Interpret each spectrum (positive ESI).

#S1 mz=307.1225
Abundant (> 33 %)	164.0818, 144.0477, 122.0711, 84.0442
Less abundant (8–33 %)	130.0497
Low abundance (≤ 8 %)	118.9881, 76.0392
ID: C14H19N4O2S+; most likely C14H19N4O2S as [M]+. No structure assigned. Class: Diazines. It comes off at 1.3 min.
Ranked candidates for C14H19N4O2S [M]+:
CC(=O)Nc1nc(C)ncc1C[n+]1csc(CCO)c1C (in silico), p=0.20
CC(=O)OCCc1sc[n+](Cc2cnc(C)nc2N)c1C, p=0.09
CC(=O)Nc1ccc(C[n+]2csc(CCO)c2C)c(N)n1, p=0.03
other, p=0.68
Fragment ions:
164.0818: C8H10N3O+
144.0477: C6H10NOS+
122.0711: C6H8N3+
84.0442: C4H6NO+
76.0392: C2H6NO2+

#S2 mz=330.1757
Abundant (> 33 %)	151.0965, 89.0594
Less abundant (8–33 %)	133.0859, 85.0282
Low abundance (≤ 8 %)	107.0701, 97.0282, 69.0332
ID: Composition C12H28NO9+; not identified further. It comes off at 1.3 min.
Fragment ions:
151.0965: C6H15O4+
133.0859: C6H13O3+
89.0594: C4H9O2+
85.0282: C4H5O2+

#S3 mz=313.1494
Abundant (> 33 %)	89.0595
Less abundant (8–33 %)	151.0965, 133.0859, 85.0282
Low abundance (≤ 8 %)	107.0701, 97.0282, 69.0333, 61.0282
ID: C12H25O9+; most likely C12H24O9 as [M+H]+. No structure assigned. It comes off at 1.3 min.
Ranked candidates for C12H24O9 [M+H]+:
OCCOCCOCCOC1OC(CO)C(O)C(O)C1O (in silico), p=0.18
other, p=0.82
Fragment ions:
151.0965: C6H15O4+
133.0859: C6H13O3+
89.0595: C4H9O2+
85.0282: C4H5O2+

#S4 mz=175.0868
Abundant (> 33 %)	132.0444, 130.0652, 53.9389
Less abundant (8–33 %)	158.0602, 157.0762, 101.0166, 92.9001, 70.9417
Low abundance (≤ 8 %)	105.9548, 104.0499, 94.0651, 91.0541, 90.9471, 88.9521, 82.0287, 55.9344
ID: Composition C10H11N2O+; not identified further. May be an in-source fragment. It comes off at 1.4 min.
Fragment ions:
158.0602: C10H8NO+ (loss of NH3)
157.0762: C10H9N2+ (loss of H2O)
132.0444: C8H6NO+ (loss of C2H5N)
130.0652: C9H8N+ (loss of CH3NO)
104.0499: C7H6N+ (loss of C3H5NO)
94.0651: C6H8N+ (loss of C4H3NO)
91.0541: C7H7+ (loss of C3H4N2O)
82.0287: C4H4NO+ (loss of C6H7N)

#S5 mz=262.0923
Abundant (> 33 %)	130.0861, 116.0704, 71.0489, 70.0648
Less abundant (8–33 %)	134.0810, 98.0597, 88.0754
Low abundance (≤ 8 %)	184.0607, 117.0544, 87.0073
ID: Composition C10H16NO7+; not identified further. Class: Carboxylic acids and derivatives. It comes off at 1.8 min.
Fragment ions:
134.0810: C5H12NO3+
130.0861: C6H12NO2+
117.0544: C5H9O3+
116.0704: C5H10NO2+
98.0597: C5H8NO+
88.0754: C4H10NO+
71.0489: C4H7O+
70.0648: C4H8N+

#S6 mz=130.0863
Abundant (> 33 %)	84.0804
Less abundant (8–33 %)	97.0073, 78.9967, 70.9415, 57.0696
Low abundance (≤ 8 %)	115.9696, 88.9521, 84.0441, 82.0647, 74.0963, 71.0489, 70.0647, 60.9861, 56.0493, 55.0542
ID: C6H12NO2+; most likely C6H11NO2 as [M+H]+. No structure assigned. It comes off at 1.8 min.
Ranked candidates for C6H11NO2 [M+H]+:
cycloleucine, NC1(C(=O)O)CCCC1, p=0.15
Pipecolic acid, O=C(O)C1CCCCN1, p=0.05
other, p=0.80
Fragment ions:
84.0804: C5H10N+ (loss of CH2O2)
84.0441: C4H6NO+ (loss of C2H6O)
71.0489: C4H7O+ (loss of C2H5NO)
70.0647: C4H8N+ (loss of C2H4O2)
57.0696: C4H9+ (loss of C2H3NO2)

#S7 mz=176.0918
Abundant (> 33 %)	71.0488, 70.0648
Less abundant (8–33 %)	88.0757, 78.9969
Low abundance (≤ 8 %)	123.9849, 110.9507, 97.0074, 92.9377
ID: C7H14NO4+; most likely C7H13NO4 as [M+H]+. No structure assigned. It comes off at 1.8 min.
Ranked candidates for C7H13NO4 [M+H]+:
5-acetamido-2-hydroxypentanoic acid, CC(=O)NCCCC(O)C(=O)O, p=0.14
2-acetamido-5-hydroxypentanoic acid, CC(=O)NC(CCCO)C(=O)O (in silico), p=0.08
other, p=0.78
Fragment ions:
88.0757: C4H10NO+ (loss of C3H4O3)
71.0488: C4H7O+
70.0648: C4H8N+

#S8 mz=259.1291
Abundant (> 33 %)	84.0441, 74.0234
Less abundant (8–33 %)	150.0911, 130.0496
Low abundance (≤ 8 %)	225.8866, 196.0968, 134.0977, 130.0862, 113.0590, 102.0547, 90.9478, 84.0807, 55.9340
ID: C11H19N2O5+; most likely C11H18N2O5 as [M+H]+. No structure assigned. It comes off at 1.8 min.
Ranked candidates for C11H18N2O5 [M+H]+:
C=C(C)CC(NC(=O)CCC(N)C(=O)O)C(=O)O (in silico), p=0.12
other, p=0.88
Fragment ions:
150.0911: C9H12NO+
130.0496: C5H8NO3+
84.0441: C4H6NO+
74.0234: C2H4NO2+

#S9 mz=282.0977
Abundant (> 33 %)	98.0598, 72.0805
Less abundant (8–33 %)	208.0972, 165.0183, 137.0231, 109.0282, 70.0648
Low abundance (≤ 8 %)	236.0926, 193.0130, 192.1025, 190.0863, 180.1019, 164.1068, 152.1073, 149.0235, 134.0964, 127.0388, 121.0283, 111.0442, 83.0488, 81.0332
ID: C13H16NO6+; most likely C13H15NO6 as [M+H]+. No structure assigned. It comes off at 1.9 min.
Fragment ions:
208.0972: C11H14NO3+ (loss of C2H2O3)
193.0130: C9H5O5+ (loss of C4H11NO)
180.1019: C10H14NO2+
165.0183: C8H5O4+
164.1068: C10H14NO+
149.0235: C8H5O3+
137.0231: C7H5O3+
134.0964: C9H12N+
109.0282: C6H5O2+
98.0598: C5H8NO+
72.0805: C4H10N+
70.0648: C4H8N+

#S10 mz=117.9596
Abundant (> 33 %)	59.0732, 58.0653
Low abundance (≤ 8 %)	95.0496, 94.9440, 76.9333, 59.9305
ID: No confident match or formula. It comes off at 1.9 min.

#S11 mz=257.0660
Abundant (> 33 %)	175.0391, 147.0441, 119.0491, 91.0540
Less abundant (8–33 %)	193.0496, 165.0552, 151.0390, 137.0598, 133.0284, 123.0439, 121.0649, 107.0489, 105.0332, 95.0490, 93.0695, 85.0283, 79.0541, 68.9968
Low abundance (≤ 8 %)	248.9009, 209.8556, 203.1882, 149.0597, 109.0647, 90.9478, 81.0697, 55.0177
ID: C11H13O7+; most likely C11H12O7 as [M+H]+. No structure assigned. It comes off at 2.0 min.
Fragment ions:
193.0496: C10H9O4+ (loss of CH2O2 + H2O)
175.0391: C10H7O3+ (loss of CH6O4)
165.0552: C9H9O3+ (loss of C2H4O4)
151.0390: C8H7O3+
149.0597: C9H9O2+
147.0441: C9H7O2+
137.0598: C8H9O2+
133.0284: C8H5O2+
123.0439: C7H7O2+
121.0649: C8H9O+
119.0491: C8H7O+
109.0647: C7H9O+
107.0489: C7H7O+
105.0332: C7H5O+
95.0490: C6H7O+
93.0695: C7H9+
91.0540: C7H7+
85.0283: C4H5O2+
81.0697: C6H9+
79.0541: C6H7+
68.9968: C3HO2+
55.0177: C3H3O+

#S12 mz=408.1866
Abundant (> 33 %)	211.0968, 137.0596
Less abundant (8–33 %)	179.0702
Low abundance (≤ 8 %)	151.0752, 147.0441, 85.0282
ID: C17H30NO10+; most likely C17H26O10 as [M+NH4]+. No structure assigned. It comes off at 2.0 min.
Fragment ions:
211.0968: C11H15O4+
179.0702: C10H11O3+
147.0441: C9H7O2+
137.0596: C8H9O2+
85.0282: C4H5O2+

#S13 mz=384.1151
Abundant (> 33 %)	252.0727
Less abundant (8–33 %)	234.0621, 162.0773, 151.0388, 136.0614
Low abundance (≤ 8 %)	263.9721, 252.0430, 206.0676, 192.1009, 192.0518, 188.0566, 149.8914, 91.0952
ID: S-N6-succinyladenosine, C14H17N5O8, [M+H]+, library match (level 2). SMILES O=C(O)CC(Nc1ncnc2c1ncn2C1OC(CO)C(O)C1O)C(=O)O. It comes off at 2.1 min.
Fragment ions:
252.0727: C9H10N5O4+ from *n1cnc2c(NC(CC(=O)O)C(=O)O)ncnc21
234.0621: C9H8N5O3+
206.0676: C8H8N5O2+
192.0518: C7H6N5O2+
188.0566: C8H6N5O+
162.0773: C7H8N5+
136.0614: C5H6N5+ protonated adenine

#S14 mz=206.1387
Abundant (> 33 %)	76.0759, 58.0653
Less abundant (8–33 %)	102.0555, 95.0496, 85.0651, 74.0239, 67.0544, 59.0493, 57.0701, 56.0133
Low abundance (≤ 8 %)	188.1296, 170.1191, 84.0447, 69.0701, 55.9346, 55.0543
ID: [M+H]+ of Dexpanthenol (C9H19NO4); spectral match. CC(C)(CO)C(O)C(=O)NCCCO. It comes off at 2.2 min.
Fragment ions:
102.0555: C4H8NO2+ from *C(=O)NCCCO
95.0496: C6H7O+
85.0651: C5H9O+
84.0447: C4H6NO+
76.0759: C3H10NO+
74.0239: C2H4NO2+
69.0701: C5H9+
67.0544: C5H7+
59.0493: C3H7O+
58.0653: C3H8N+
57.0701: C4H9+
56.0133: C2H2NO+
55.0543: C4H7+

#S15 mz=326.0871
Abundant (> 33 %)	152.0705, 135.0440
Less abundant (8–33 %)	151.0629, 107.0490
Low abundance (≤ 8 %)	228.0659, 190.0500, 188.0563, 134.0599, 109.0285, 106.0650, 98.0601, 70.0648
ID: Tentative composition C14H16NO8+. It comes off at 2.4 min.
Fragment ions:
152.0705: C8H10NO2+
151.0629: C8H9NO2+•
135.0440: C8H7O2+
134.0599: C8H8NO+
107.0490: C7H7O+
106.0650: C7H8N+

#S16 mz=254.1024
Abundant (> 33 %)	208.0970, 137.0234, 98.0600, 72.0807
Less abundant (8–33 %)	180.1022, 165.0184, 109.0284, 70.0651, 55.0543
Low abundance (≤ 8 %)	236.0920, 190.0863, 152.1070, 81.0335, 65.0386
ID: C12H16NO5+; most likely C12H15NO5 as [M+H]+. No structure assigned. It comes off at 2.6 min.
Fragment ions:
236.0920: C12H14NO4+ (loss of H2O)
208.0970: C11H14NO3+ (loss of CH2O2)
180.1022: C10H14NO2+ (loss of C2H2O3)
165.0184: C8H5O4+ (loss of C4H11NO)
152.1070: C9H14NO+
137.0234: C7H5O3+
109.0284: C6H5O2+
98.0600: C5H8NO+
72.0807: C4H10N+
70.0651: C4H8N+
55.0543: C4H7+

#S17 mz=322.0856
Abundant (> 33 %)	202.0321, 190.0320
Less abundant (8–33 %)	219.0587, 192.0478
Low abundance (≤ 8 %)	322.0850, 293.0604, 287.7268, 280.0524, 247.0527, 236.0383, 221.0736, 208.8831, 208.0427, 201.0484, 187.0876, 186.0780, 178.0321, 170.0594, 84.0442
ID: Formula C14H15N3O4S ([M+H]+), rings plus double bonds: 9. No structure assigned. It comes off at 2.6 min.
Fragment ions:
322.0850: precursor
247.0527: C12H11N2O2S+ (loss of C2H5NO2)
219.0587: C11H11N2OS+
208.0427: C10H10NO2S+
202.0321: C11H8NOS+
201.0484: C11H9N2S+
192.0478: C10H10NOS+
190.0320: C10H8NOS+
178.0321: C9H8NOS+
84.0442: C4H6NO+

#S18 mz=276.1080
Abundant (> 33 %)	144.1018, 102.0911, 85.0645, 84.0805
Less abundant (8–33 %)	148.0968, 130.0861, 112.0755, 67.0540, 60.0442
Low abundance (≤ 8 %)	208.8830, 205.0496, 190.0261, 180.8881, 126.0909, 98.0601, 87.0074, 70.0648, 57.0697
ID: Composition C11H18NO7+; not identified further. Class: Carboxylic acids and derivatives. It comes off at 2.7 min.
Fragment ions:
205.0496: C11H9O4+ (loss of H9NO3)
148.0968: C6H14NO3+
144.1018: C7H14NO2+
130.0861: C6H12NO2+
112.0755: C6H10NO+
102.0911: C5H12NO+
87.0074: C3H3O3+
85.0645: C5H9O+
84.0805: C5H10N+
67.0540: C5H7+
60.0442: C2H6NO+
57.0697: C4H9+

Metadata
Source: Piper
Mass spectrometer: Orbitrap ID-X
Preparation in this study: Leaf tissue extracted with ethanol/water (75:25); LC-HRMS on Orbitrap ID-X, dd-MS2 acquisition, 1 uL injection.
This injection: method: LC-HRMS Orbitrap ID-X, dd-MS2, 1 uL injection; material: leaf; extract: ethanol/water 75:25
Project: Piper Plants LC-HRMS Screening
